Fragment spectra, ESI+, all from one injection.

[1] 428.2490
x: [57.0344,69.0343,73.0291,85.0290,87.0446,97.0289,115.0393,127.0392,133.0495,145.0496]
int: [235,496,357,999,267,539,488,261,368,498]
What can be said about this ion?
Likely formula C18H34O10 ([M+NH4]+, ion C18H38NO10+). Estimated probability 0.95. Collision energy 27.5.
Peak formulas, by exact mass: 57.0344 C3H5O+; 69.0343 C4H5O+; 73.0291 C3H5O2+; 85.0290 C4H5O2+; 87.0446 C4H7O2+; 97.0289 C5H5O2+; 115.0393 C5H7O3+; 127.0392 C6H7O3+; 133.0495 C5H9O4+; 145.0496 C6H9O4+

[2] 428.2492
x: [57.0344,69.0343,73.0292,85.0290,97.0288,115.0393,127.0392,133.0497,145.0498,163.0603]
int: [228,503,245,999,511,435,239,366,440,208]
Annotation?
Likely formula C18H34O10 ([M+NH4]+, ion C18H38NO10+). Class: Fatty Acyls. Estimated probability 0.97. Collision energy 27.5.
Candidates for C18H34O10 [M+NH4]+, with the chance of each: CCCCCCCOC1OC(COC2OCC(O)C(O)C2O)C(O)C(O)C1O (in silico) 0.20; other 0.80
Peak formulas, by exact mass: 57.0344 C3H5O+; 69.0343 C4H5O+; 73.0292 C3H5O2+; 85.0290 C4H5O2+; 97.0288 C5H5O2+; 115.0393 C5H7O3+; 127.0392 C6H7O3+; 133.0497 C5H9O4+; 145.0498 C6H9O4+; 163.0603 C6H11O5+

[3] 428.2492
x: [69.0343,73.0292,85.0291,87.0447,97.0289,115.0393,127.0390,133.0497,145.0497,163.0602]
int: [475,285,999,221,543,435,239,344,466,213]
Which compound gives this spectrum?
Likely formula C18H34O10 ([M+NH4]+, ion C18H38NO10+). Class: Fatty Acyls. Estimated probability 0.94. Collision energy 27.5.
Peak formulas, by exact mass: 69.0343 C4H5O+; 73.0292 C3H5O2+; 85.0291 C4H5O2+; 87.0447 C4H7O2+; 97.0289 C5H5O2+; 115.0393 C5H7O3+; 127.0390 C6H7O3+; 133.0497 C5H9O4+; 145.0497 C6H9O4+; 163.0602 C6H11O5+

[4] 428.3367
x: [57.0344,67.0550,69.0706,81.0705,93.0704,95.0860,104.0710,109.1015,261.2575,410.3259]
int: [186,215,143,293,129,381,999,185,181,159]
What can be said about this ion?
Likely formula C24H45NO5 ([M+H]+, ion C24H46NO5+). Estimated probability 0.88. Collision energy 27.5.
Peak formulas, by exact mass: 57.0344 C3H5O+; 67.0550 C5H7+; 69.0706 C5H9+; 81.0705 C6H9+; 93.0704 C7H9+; 95.0860 C7H11+; 104.0710 C4H10NO2+; 109.1015 C8H13+; 261.2575 C19H33+ loss of C5H13NO5; 410.3259 C24H44NO4+ loss of H2O

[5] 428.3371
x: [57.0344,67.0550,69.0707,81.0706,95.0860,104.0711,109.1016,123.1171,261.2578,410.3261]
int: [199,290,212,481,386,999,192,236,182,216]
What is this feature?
Likely formula C24H45NO5 ([M+H]+, ion C24H46NO5+). Estimated probability 0.89. Collision energy 27.5.
Peak formulas, by exact mass: 57.0344 C3H5O+; 67.0550 C5H7+; 69.0707 C5H9+; 81.0706 C6H9+; 95.0860 C7H11+; 104.0711 C4H10NO2+; 109.1016 C8H13+; 123.1171 C9H15+; 261.2578 C19H33+ loss of C5H13NO5; 410.3261 C24H44NO4+ loss of H2O

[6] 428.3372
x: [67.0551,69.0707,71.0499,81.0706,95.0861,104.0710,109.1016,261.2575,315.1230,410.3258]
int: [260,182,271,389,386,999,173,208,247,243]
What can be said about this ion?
Likely formula C24H45NO5 ([M+H]+, ion C24H46NO5+). Estimated probability 0.87. Collision energy 27.5.
Peak formulas, by exact mass: 67.0551 C5H7+; 69.0707 C5H9+; 71.0499 C4H7O+; 81.0706 C6H9+; 95.0861 C7H11+; 104.0710 C4H10NO2+; 109.1016 C8H13+; 261.2575 C19H33+ loss of C5H13NO5; 410.3258 C24H44NO4+ loss of H2O

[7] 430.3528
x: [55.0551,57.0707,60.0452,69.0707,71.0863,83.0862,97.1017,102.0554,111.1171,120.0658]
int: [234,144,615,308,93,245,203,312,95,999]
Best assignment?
Likely formula C24H47NO5 ([M+H]+, ion C24H48NO5+). Estimated probability 0.99. Collision energy 27.5.
Peak formulas, by exact mass: 55.0551 C4H7+; 57.0707 C4H9+; 60.0452 C2H6NO+; 69.0707 C5H9+; 71.0863 C5H11+; 83.0862 C6H11+; 97.1017 C7H13+; 102.0554 C4H8NO2+; 111.1171 C8H15+; 120.0658 C4H10NO3+

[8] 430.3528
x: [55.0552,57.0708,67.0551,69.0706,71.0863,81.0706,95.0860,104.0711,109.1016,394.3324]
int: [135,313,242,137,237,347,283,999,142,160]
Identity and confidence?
Likely formula C24H47NO5 ([M+H]+, ion C24H48NO5+). Estimated probability 0.94. Collision energy 27.5.
Peak formulas, by exact mass: 55.0552 C4H7+; 57.0708 C4H9+; 67.0551 C5H7+; 69.0706 C5H9+; 71.0863 C5H11+; 81.0706 C6H9+; 95.0860 C7H11+; 104.0711 C4H10NO2+; 109.1016 C8H13+; 394.3324 C24H44NO3+ loss of 2 H2O

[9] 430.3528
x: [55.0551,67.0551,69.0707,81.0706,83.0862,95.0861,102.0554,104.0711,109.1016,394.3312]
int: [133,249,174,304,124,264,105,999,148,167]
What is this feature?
Likely formula C24H47NO5 ([M+H]+, ion C24H48NO5+). Estimated probability 0.96. Collision energy 27.5.
Peak formulas, by exact mass: 55.0551 C4H7+; 67.0551 C5H7+; 69.0707 C5H9+; 81.0706 C6H9+; 83.0862 C6H11+; 95.0861 C7H11+; 102.0554 C4H8NO2+; 104.0711 C4H10NO2+; 109.1016 C8H13+; 394.3312 C24H44NO3+ loss of 2 H2O

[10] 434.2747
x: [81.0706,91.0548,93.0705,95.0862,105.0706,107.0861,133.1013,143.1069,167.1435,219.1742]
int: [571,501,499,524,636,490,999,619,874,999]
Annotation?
Likely formula C21H36O8 ([M+NH4]+, ion C21H40NO8+). Estimated probability 0.97. Collision energy 27.5.
Peak formulas, by exact mass: 81.0706 C6H9+; 91.0548 C7H7+; 93.0705 C7H9+; 95.0862 C7H11+; 105.0706 C8H9+; 107.0861 C8H11+; 133.1013 C10H13+; 143.1069 C8H15O2+; 167.1435 C11H19O+; 219.1742 C15H23O+

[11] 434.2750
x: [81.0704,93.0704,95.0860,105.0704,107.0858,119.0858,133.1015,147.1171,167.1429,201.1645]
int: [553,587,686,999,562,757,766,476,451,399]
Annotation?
Likely formula C21H36O8 ([M+NH4]+, ion C21H40NO8+). Estimated probability 0.96. Collision energy 27.5.
Peak formulas, by exact mass: 81.0704 C6H9+; 93.0704 C7H9+; 95.0860 C7H11+; 105.0704 C8H9+; 107.0858 C8H11+; 119.0858 C9H11+; 133.1015 C10H13+; 147.1171 C11H15+; 167.1429 C11H19O+; 201.1645 C15H21+

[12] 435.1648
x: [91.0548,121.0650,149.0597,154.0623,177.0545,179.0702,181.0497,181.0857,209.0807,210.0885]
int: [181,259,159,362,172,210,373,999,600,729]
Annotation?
Likely formula C22H26O9 ([M+H]+, ion C22H27O9+). Estimated probability 0.73. Collision energy 27.5.
Peak formulas, by exact mass: 91.0548 C7H7+; 121.0650 C8H9O+; 149.0597 C9H9O2+; 154.0623 C8H10O3+•; 177.0545 C10H9O3+; 179.0702 C10H11O3+; 181.0497 C9H9O4+; 181.0857 C10H13O3+; 209.0807 C11H13O4+; 210.0885 C11H14O4+•

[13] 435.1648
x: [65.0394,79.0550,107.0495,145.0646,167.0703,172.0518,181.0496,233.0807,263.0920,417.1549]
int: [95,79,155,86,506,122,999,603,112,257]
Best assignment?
Likely formula C22H26O9 ([M+H]+, ion C22H27O9+). Class: Furanoid lignans. Estimated probability 0.99. Collision energy 27.5.
Candidates for C22H26O9 [M+H]+, with the chance of each: Ciwujiatone, COc1cc(C(=O)C2COC(c3cc(OC)c(O)c(OC)c3)C2CO)cc(OC)c1O 0.45; other 0.55
Peak formulas, by exact mass: 65.0394 C5H5+; 79.0550 C6H7+; 107.0495 C7H7O+; 145.0646 C10H9O+; 167.0703 C9H11O3+; 172.0518 C11H8O2+•; 181.0496 C9H9O4+; 233.0807 C13H13O4+; 263.0920 C14H15O5+ loss of C8H12O4; 417.1549 C22H25O8+ loss of H2O

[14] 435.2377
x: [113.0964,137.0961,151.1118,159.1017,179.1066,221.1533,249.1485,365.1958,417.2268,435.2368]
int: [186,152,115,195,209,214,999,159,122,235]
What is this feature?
Tentative composition C24H35O7+. Estimated probability 0.81. Collision energy 27.5.
Peak formulas, by exact mass: 113.0964 C7H13O+; 137.0961 C9H13O+; 151.1118 C10H15O+; 159.1017 C8H15O3+; 179.1066 C11H15O2+; 221.1533 C14H21O2+; 249.1485 C15H21O3+ loss of C9H14O4; 365.1958 C20H29O6+ loss of C4H6O; 417.2268 C24H33O6+ loss of H2O; 435.2368 precursor

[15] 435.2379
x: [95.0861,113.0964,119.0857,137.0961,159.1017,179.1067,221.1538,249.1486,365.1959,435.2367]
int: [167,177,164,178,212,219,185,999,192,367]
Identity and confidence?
Tentative composition C24H35O7+. Estimated probability 0.81. Collision energy 27.5.
Peak formulas, by exact mass: 95.0861 C7H11+; 113.0964 C7H13O+; 119.0857 C9H11+; 137.0961 C9H13O+; 159.1017 C8H15O3+; 179.1067 C11H15O2+; 221.1538 C14H21O2+; 249.1486 C15H21O3+ loss of C9H14O4; 365.1959 C20H29O6+ loss of C4H6O; 435.2367 precursor

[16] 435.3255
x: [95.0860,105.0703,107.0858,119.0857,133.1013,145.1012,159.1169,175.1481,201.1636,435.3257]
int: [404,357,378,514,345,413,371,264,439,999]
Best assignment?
Ion formula C30H43O2+; adduct and structure open. Class: Prenol lipids. Estimated probability 1.00. Collision energy 27.5.
Peak formulas, by exact mass: 95.0860 C7H11+; 105.0703 C8H9+; 107.0858 C8H11+; 119.0857 C9H11+; 133.1013 C10H13+; 145.1012 C11H13+; 159.1169 C12H15+; 175.1481 C13H19+; 201.1636 C15H21+; 435.3257 precursor

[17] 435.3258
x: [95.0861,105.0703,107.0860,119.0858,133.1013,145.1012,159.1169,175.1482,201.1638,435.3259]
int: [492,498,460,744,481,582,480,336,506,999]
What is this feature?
Ion formula C30H43O2+; adduct and structure open. Estimated probability 1.00. Collision energy 27.5.
Peak formulas, by exact mass: 95.0861 C7H11+; 105.0703 C8H9+; 107.0860 C8H11+; 119.0858 C9H11+; 133.1013 C10H13+; 145.1012 C11H13+; 159.1169 C12H15+; 175.1482 C13H19+; 201.1638 C15H21+; 435.3259 precursor

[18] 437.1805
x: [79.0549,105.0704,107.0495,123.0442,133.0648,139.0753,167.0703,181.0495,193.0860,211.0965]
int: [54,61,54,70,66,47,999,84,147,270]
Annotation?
Likely formula C22H28O9 ([M+H]+, ion C22H29O9+). Estimated probability 0.86. Collision energy 27.5.
Peak formulas, by exact mass: 79.0549 C6H7+; 105.0704 C8H9+; 107.0495 C7H7O+; 123.0442 C7H7O2+; 133.0648 C9H9O+; 139.0753 C8H11O2+; 167.0703 C9H11O3+; 181.0495 C9H9O4+; 193.0860 C11H13O3+; 211.0965 C11H15O4+

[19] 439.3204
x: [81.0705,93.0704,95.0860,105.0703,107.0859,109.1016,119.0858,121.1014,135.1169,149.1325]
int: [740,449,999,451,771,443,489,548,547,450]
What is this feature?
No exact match. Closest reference: enoxolone, CC1(C(=O)O)CCC2(C)CCC3(C)C(=CC(=O)C4C5(C)CCC(O)C(C)(C)C5CCC43C)C2C1 ([M+H-H2O]+ 453.3363), shifted by -14.0157 (-CH2). Ion formula C29H43O3+. The link is tentative. Collision energy 27.5.
Peak formulas, by exact mass: 81.0705 C6H9+; 93.0704 C7H9+; 95.0860 C7H11+; 105.0703 C8H9+; 107.0859 C8H11+; 109.1016 C8H13+; 119.0858 C9H11+; 121.1014 C9H13+; 135.1169 C10H15+; 149.1325 C11H17+

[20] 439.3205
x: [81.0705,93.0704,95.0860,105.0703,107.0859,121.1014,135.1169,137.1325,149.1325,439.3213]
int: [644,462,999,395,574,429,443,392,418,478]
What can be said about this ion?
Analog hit: enoxolone | CC1(C(=O)O)CCC2(C)CCC3(C)C(=CC(=O)C4C5(C)CCC(O)C(C)(C)C5CCC43C)C2C1 | [M+H-H2O]+ | delta -14.0157 | -CH2. Ion formula C29H43O3+. The formula is firmer than the structure. Collision energy 27.5.
Peak formulas, by exact mass: 81.0705 C6H9+; 93.0704 C7H9+; 95.0860 C7H11+; 105.0703 C8H9+; 107.0859 C8H11+; 121.1014 C9H13+; 135.1169 C10H15+; 149.1325 C11H17+; 439.3213 precursor

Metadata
Study organism: Callistemon rigidus
MS platform: Q Exactive
Dataset: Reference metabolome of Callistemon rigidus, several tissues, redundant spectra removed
